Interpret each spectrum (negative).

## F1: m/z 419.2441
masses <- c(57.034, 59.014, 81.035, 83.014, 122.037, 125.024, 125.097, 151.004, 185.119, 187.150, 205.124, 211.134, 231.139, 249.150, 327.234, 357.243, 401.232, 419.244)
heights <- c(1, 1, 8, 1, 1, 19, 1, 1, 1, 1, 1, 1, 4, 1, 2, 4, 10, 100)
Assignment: Ion C24H35O6-, likely [M-H]- of C24H36O6; structure open. CE 27.5.
Peaks: 57.034 = C3H5O- | 59.014 = C2H3O2- | 81.035 = C5H5O- | 83.014 = C4H3O2- | 125.024 = C6H5O3- | 125.097 = C8H13O- | 187.150 = C14H19- | 205.124 = C13H17O2- | 231.139 = C15H19O2- | 249.150 = C15H21O3- | 327.234 = C22H31O2- loss of C2H4O4 | 357.243 = C23H33O3- loss of CH2O3 | 419.244 = precursor

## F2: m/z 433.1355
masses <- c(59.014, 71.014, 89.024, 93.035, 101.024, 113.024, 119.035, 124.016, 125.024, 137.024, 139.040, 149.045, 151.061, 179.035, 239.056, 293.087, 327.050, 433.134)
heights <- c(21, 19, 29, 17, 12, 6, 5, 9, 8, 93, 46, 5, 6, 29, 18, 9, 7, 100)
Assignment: The ion is C18H25O12-. CE 27.5.
Peaks: 59.014 = C2H3O2- | 71.014 = C3H3O2- | 89.024 = C3H5O3- | 93.035 = C6H5O- | 101.024 = C4H5O3- | 113.024 = C5H5O3- | 119.035 = C4H7O4- | 125.024 = C6H5O3- | 137.024 = C7H5O3- | 139.040 = C7H7O3- | 149.045 = C5H9O5- | 151.061 = C5H11O5- | 179.035 = C9H7O4- | 239.056 = C11H11O6- | 293.087 = C11H17O9- | 433.134 = precursor

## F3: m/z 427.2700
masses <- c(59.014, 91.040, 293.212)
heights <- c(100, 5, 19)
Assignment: The ion is C23H39O7-. CE 27.5.
Peaks: 59.014 = C2H3O2- | 91.040 = C3H7O3- | 293.212 = C18H29O3-

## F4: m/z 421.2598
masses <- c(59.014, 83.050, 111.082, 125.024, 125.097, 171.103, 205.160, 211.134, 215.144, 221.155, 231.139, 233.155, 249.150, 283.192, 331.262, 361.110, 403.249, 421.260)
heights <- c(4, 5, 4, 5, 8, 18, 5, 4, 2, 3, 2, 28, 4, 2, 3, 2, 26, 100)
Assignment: Ion C24H37O6-, likely [M-H]- of C24H38O6; structure open. CE 27.5.
Peaks: 59.014 = C2H3O2- | 83.050 = C5H7O- | 111.082 = C7H11O- | 125.024 = C6H5O3- | 125.097 = C8H13O- | 171.103 = C9H15O3- | 205.160 = C14H21O- | 211.134 = C12H19O3- | 215.144 = C15H19O- | 221.155 = C14H21O2- | 231.139 = C15H19O2- | 233.155 = C15H21O2- | 249.150 = C15H21O3- | 283.192 = C16H27O4- | 403.249 = C24H35O5- loss of H2O | 421.260 = precursor

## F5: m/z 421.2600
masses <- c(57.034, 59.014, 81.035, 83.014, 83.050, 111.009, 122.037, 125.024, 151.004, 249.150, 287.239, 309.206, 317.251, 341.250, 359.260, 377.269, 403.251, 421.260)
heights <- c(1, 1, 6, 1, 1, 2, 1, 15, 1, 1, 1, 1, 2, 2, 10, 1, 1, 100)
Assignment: Ion C24H37O6-, likely [M-H]- of C24H38O6; structure open. CE 27.5.
Peaks: 57.034 = C3H5O- | 59.014 = C2H3O2- | 81.035 = C5H5O- | 83.014 = C4H3O2- | 83.050 = C5H7O- | 111.009 = C5H3O3- | 125.024 = C6H5O3- | 249.150 = C15H21O3- | 287.239 = C20H31O- | 341.250 = C23H33O2- loss of CH4O4 | 359.260 = C23H35O3- loss of CH2O3 | 377.269 = C23H37O4- loss of CO2 | 421.260 = precursor

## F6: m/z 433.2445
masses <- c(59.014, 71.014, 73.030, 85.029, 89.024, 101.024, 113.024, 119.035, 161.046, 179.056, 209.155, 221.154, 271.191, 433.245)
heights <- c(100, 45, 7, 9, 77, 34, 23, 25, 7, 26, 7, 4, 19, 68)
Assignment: The ion is C21H37O9-. CE 27.5.
Peaks: 59.014 = C2H3O2- | 71.014 = C3H3O2- | 73.030 = C3H5O2- | 85.029 = C4H5O2- | 89.024 = C3H5O3- | 101.024 = C4H5O3- | 113.024 = C5H5O3- | 119.035 = C4H7O4- | 161.046 = C6H9O5- | 179.056 = C6H11O6- | 209.155 = C13H21O2- | 221.154 = C14H21O2- | 271.191 = C15H27O4- | 433.245 = precursor

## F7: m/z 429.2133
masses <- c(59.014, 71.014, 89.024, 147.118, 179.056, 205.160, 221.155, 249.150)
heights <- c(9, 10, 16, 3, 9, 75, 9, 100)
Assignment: The ion is C21H33O9-. CE 27.5.
Peaks: 59.014 = C2H3O2- | 71.014 = C3H3O2- | 89.024 = C3H5O3- | 179.056 = C6H11O6- | 205.160 = C14H21O- | 221.155 = C14H21O2- | 249.150 = C15H21O3-

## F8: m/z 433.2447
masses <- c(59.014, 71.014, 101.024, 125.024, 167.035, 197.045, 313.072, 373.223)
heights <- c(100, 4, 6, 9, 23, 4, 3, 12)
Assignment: The ion is C21H37O9-. CE 27.5.
Peaks: 59.014 = C2H3O2- | 101.024 = C4H5O3- | 125.024 = C6H5O3- | 167.035 = C8H7O4- | 373.223 = C19H33O7- loss of C2H4O2

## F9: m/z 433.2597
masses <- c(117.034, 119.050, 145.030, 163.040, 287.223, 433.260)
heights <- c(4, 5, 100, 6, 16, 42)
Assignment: Ion C25H37O6-, likely [M-H]- of C25H38O6; structure open. CE 27.5.
Peaks: 117.034 = C8H5O- | 119.050 = C8H7O- | 145.030 = C9H5O2- | 163.040 = C9H7O3- | 287.223 = C16H31O4- | 433.260 = precursor
Ranked candidates for C25H38O6 [M-H]-: O=C(O)CCCCCCCC(O)CCCCCCCOC(=O)C=Cc1ccc(O)cc1 (in silico): 0.04 | O=C(O)CCCCCCCCC(O)CCCCCCOC(=O)C=Cc1ccc(O)cc1 (in silico): 0.04 | O=C(O)CCCCCCCCC(CCCCCCO)OC(=O)C=Cc1ccc(O)cc1 (in silico): 0.03 | other: 0.89

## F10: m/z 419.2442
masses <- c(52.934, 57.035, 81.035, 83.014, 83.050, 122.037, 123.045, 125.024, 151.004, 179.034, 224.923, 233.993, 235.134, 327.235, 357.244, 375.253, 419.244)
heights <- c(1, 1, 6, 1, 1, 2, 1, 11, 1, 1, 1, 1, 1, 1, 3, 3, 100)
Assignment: The ion is C24H35O6-. CE 27.5.
Peaks: 57.035 = C3H5O- | 81.035 = C5H5O- | 83.014 = C4H3O2- | 83.050 = C5H7O- | 122.037 = C7H6O2-• | 123.045 = C7H7O2- | 125.024 = C6H5O3- | 235.134 = C14H19O3- | 357.244 = C23H33O3- loss of CH2O3 | 375.253 = C23H35O4- loss of CO2 | 419.244 = precursor

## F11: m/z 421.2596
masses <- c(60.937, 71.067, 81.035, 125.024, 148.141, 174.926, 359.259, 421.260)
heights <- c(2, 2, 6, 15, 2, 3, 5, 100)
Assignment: The ion is C24H37O6-. CE 27.5.
Peaks: 81.035 = C5H5O- | 125.024 = C6H5O3- | 359.259 = C23H35O3- loss of CH2O3 | 421.260 = precursor

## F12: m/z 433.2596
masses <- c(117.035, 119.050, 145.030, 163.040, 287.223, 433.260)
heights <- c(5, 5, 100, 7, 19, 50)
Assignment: Ion C25H37O6-, likely [M-H]- of C25H38O6; structure open. CE 27.5.
Peaks: 117.035 = C8H5O- | 119.050 = C8H7O- | 145.030 = C9H5O2- | 163.040 = C9H7O3- | 287.223 = C16H31O4- | 433.260 = precursor
Ranked candidates for C25H38O6 [M-H]-: O=C(O)CCCCCCCC(O)CCCCCCCOC(=O)C=Cc1ccc(O)cc1 (in silico): 0.04 | O=C(O)CCCCCCCCC(O)CCCCCCOC(=O)C=Cc1ccc(O)cc1 (in silico): 0.04 | O=C(O)CCCCCCCCC(CCCCCCO)OC(=O)C=Cc1ccc(O)cc1 (in silico): 0.03 | other: 0.89

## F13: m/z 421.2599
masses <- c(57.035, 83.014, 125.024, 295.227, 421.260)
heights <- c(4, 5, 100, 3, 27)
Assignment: Ion C24H37O6-, likely [M-H]- of C24H38O6; structure open. CE 27.5.
Peaks: 83.014 = C4H3O2- | 125.024 = C6H5O3- | 421.260 = precursor

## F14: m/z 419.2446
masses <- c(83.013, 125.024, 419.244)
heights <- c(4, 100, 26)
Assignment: Ion C24H35O6-, likely [M-H]- of C24H36O6; structure open. CE 27.5.
Peaks: 83.013 = C4H3O2- | 125.024 = C6H5O3- | 419.244 = precursor

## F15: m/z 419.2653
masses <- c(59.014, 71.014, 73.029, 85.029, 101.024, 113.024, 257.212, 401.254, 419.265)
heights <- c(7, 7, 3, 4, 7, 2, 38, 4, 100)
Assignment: Ion C21H39O8-, likely [M-H]- of C21H40O8; structure open. CE 27.5.
Peaks: 59.014 = C2H3O2- | 71.014 = C3H3O2- | 73.029 = C3H5O2- | 85.029 = C4H5O2- | 101.024 = C4H5O3- | 113.024 = C5H5O3- | 257.212 = C15H29O3- | 401.254 = C21H37O7- loss of H2O | 419.265 = precursor
Ranked candidates for C21H40O8 [M-H]-: O=C(O)CCCCCCCCCCCCCCOC1OC(CO)C(O)C(O)C1O (in silico): 0.15 | other: 0.85

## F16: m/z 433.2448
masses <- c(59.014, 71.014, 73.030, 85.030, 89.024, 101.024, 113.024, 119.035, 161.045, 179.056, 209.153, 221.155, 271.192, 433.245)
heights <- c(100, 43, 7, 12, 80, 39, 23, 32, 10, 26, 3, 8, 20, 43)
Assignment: The ion is C21H37O9-. CE 27.5.
Peaks: 59.014 = C2H3O2- | 71.014 = C3H3O2- | 73.030 = C3H5O2- | 85.030 = C4H5O2- | 89.024 = C3H5O3- | 101.024 = C4H5O3- | 113.024 = C5H5O3- | 119.035 = C4H7O4- | 161.045 = C6H9O5- | 179.056 = C6H11O6- | 221.155 = C14H21O2- | 271.192 = C15H27O4- | 433.245 = precursor

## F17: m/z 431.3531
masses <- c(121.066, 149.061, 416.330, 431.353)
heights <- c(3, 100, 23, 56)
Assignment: Ion C28H47O3-, likely [M-H]- of C28H48O3; structure open. Likely class: Prenol lipids. CE 27.5.
Peaks: 149.061 = C9H9O2- | 416.330 = C27H44O3-• | 431.353 = precursor
Ranked candidates for C28H48O3 [M-H]-: 13'-Hydroxy-gamma-tocopherol, Cc1c(O)cc2c(c1C)OC(C)(CCCC(C)CCCC(C)CCCC(C)CO)CC2: 0.12 | Cc1cc(O)c(C)c2c1OC(C)(CCCC(C)CCCC(C)CCCC(C)CO)CC2 (in silico): 0.06 | other: 0.82

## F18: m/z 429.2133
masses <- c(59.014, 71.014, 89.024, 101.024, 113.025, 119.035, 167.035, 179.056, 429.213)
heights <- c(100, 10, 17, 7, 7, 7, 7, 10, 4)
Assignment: Ion C21H33O9-, likely [M-H]- of C21H34O9; structure open. CE 27.5.
Peaks: 59.014 = C2H3O2- | 71.014 = C3H3O2- | 89.024 = C3H5O3- | 101.024 = C4H5O3- | 113.025 = C5H5O3- | 119.035 = C4H7O4- | 167.035 = C8H7O4- | 179.056 = C6H11O6- | 429.213 = precursor

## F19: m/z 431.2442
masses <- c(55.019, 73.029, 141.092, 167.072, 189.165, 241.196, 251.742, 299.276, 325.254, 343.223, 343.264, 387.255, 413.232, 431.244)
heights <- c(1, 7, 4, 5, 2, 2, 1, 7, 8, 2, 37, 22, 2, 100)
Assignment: Ion C25H35O6-, likely [M-H]- of C25H36O6; structure open. Likely class: Prenol lipids. CE 27.5.
Peaks: 73.029 = C3H5O2- | 141.092 = C8H13O2- | 167.072 = C9H11O3- | 189.165 = C14H21- | 241.196 = C18H25- | 325.254 = C23H33O- | 343.264 = C23H35O2- loss of C2O4 | 387.255 = C24H35O4- loss of CO2 | 431.244 = precursor

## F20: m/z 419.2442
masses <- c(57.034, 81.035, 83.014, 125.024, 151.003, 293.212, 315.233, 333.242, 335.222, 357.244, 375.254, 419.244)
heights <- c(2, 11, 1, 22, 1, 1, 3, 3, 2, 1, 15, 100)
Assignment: The ion is C24H35O6-. CE 27.5.
Peaks: 57.034 = C3H5O- | 81.035 = C5H5O- | 83.014 = C4H3O2- | 125.024 = C6H5O3- | 293.212 = C18H29O3- | 315.233 = C21H31O2- | 335.222 = C20H31O4- loss of C4H4O2 | 357.244 = C23H33O3- loss of CH2O3 | 375.254 = C23H35O4- loss of CO2 | 419.244 = precursor

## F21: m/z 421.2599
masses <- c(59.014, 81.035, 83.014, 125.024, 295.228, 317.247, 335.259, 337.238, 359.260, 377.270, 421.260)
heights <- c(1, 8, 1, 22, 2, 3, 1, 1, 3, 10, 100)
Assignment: Ion C24H37O6-, likely [M-H]- of C24H38O6; structure open. CE 27.5.
Peaks: 81.035 = C5H5O- | 83.014 = C4H3O2- | 125.024 = C6H5O3- | 295.228 = C18H31O3- | 335.259 = C21H35O3- loss of C3H2O3 | 359.260 = C23H35O3- loss of CH2O3 | 377.270 = C23H37O4- loss of CO2 | 421.260 = precursor

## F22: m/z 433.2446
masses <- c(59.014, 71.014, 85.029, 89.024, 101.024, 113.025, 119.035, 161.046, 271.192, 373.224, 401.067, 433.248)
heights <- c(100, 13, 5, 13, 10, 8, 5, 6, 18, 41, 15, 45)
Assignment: The ion is C21H37O9-. CE 27.5.
Peaks: 59.014 = C2H3O2- | 71.014 = C3H3O2- | 85.029 = C4H5O2- | 89.024 = C3H5O3- | 101.024 = C4H5O3- | 113.025 = C5H5O3- | 119.035 = C4H7O4- | 161.046 = C6H9O5- | 271.192 = C15H27O4- | 373.224 = C19H33O7- loss of C2H4O2 | 433.248 = precursor

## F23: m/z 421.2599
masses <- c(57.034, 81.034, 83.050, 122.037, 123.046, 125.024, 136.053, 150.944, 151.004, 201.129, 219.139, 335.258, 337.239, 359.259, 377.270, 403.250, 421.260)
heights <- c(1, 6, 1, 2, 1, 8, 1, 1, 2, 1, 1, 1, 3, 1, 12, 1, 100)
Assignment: Ion C24H37O6-, likely [M-H]- of C24H38O6; structure open. CE 27.5.
Peaks: 57.034 = C3H5O- | 81.034 = C5H5O- | 83.050 = C5H7O- | 122.037 = C7H6O2-• | 123.046 = C7H7O2- | 125.024 = C6H5O3- | 201.129 = C14H17O- | 219.139 = C14H19O2- | 337.239 = C20H33O4- loss of C4H4O2 | 359.259 = C23H35O3- loss of CH2O3 | 377.270 = C23H37O4- loss of CO2 | 403.250 = C24H35O5- loss of H2O | 421.260 = precursor

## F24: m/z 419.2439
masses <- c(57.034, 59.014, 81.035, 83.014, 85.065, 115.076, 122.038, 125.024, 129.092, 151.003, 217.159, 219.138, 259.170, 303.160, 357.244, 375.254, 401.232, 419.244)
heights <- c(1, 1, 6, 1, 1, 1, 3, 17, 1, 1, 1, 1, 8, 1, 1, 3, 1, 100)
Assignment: Ion C24H35O6-, likely [M-H]- of C24H36O6; structure open. CE 27.5.
Peaks: 57.034 = C3H5O- | 59.014 = C2H3O2- | 81.035 = C5H5O- | 83.014 = C4H3O2- | 115.076 = C6H11O2- | 122.038 = C7H6O2-• | 125.024 = C6H5O3- | 129.092 = C7H13O2- | 217.159 = C15H21O- | 259.170 = C17H23O2- | 303.160 = C18H23O4- | 357.244 = C23H33O3- loss of CH2O3 | 375.254 = C23H35O4- loss of CO2 | 401.232 = C24H33O5- loss of H2O | 419.244 = precursor

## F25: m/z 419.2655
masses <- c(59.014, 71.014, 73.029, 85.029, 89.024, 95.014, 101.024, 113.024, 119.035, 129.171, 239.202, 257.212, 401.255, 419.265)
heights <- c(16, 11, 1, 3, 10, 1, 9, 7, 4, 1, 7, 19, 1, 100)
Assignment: Ion C21H39O8-, likely [M-H]- of C21H40O8; structure open. CE 27.5.
Peaks: 59.014 = C2H3O2- | 71.014 = C3H3O2- | 73.029 = C3H5O2- | 85.029 = C4H5O2- | 89.024 = C3H5O3- | 95.014 = C5H3O2- | 101.024 = C4H5O3- | 113.024 = C5H5O3- | 119.035 = C4H7O4- | 239.202 = C15H27O2- | 257.212 = C15H29O3- | 401.255 = C21H37O7- loss of H2O | 419.265 = precursor
Ranked candidates for C21H40O8 [M-H]-: O=C(O)CCCCCCCCCCCCCCOC1OC(CO)C(O)C(O)C1O (in silico): 0.15 | other: 0.85

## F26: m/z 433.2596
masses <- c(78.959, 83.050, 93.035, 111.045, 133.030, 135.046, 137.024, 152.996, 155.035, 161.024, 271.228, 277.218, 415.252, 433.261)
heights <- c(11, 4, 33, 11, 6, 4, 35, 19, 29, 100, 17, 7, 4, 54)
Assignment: Ion C25H37O6-, likely [M-H]- of C25H38O6; structure open. Likely class: Cinnamic acids and derivatives. CE 27.5.
Peaks: 93.035 = C6H5O- | 111.045 = C6H7O2- | 133.030 = C8H5O2- | 137.024 = C7H5O3- | 155.035 = C7H7O4- | 161.024 = C9H5O3- | 271.228 = C16H31O3- | 277.218 = C18H29O2- | 433.261 = precursor
Ranked candidates for C25H38O6 [M-H]-: O=C(O)CCCCCCCCCCCCCCCOC(=O)C=Cc1ccc(O)c(O)c1 (in silico): 0.15 | other: 0.85

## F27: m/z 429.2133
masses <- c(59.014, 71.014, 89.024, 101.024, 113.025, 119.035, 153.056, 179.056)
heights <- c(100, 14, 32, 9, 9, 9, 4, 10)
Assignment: Ion C21H33O9-, likely [M-H]- of C21H34O9; structure open. CE 27.5.
Peaks: 59.014 = C2H3O2- | 71.014 = C3H3O2- | 89.024 = C3H5O3- | 101.024 = C4H5O3- | 113.025 = C5H5O3- | 119.035 = C4H7O4- | 153.056 = C8H9O3- | 179.056 = C6H11O6-

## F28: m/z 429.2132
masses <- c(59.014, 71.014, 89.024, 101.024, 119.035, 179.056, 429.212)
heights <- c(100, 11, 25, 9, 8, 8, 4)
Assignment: Ion C21H33O9-, likely [M-H]- of C21H34O9; structure open. CE 27.5.
Peaks: 59.014 = C2H3O2- | 71.014 = C3H3O2- | 89.024 = C3H5O3- | 101.024 = C4H5O3- | 119.035 = C4H7O4- | 179.056 = C6H11O6- | 429.212 = precursor

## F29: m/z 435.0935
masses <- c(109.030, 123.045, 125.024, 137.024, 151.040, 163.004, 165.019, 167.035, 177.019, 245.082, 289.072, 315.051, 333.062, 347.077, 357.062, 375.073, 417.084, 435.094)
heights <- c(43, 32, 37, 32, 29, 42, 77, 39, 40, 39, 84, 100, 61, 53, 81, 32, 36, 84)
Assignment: The ion is C20H19O11-. Likely class: Flavonoids. CE 27.5.
Peaks: 109.030 = C6H5O2- | 123.045 = C7H7O2- | 125.024 = C6H5O3- | 137.024 = C7H5O3- | 151.040 = C8H7O3- | 165.019 = C8H5O4- | 167.035 = C8H7O4- | 177.019 = C9H5O4- | 245.082 = C14H13O4- | 289.072 = C15H13O6- | 315.051 = C16H11O7- | 333.062 = C16H13O8- | 347.077 = C17H15O8- loss of C3H4O3 | 357.062 = C18H13O8- loss of C2H6O3 | 375.073 = C18H15O9- loss of C2H4O2 | 435.094 = precursor

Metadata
Study organism: Taxus wallichiana var. chinensis
Instrument: Q Exactive
Dataset: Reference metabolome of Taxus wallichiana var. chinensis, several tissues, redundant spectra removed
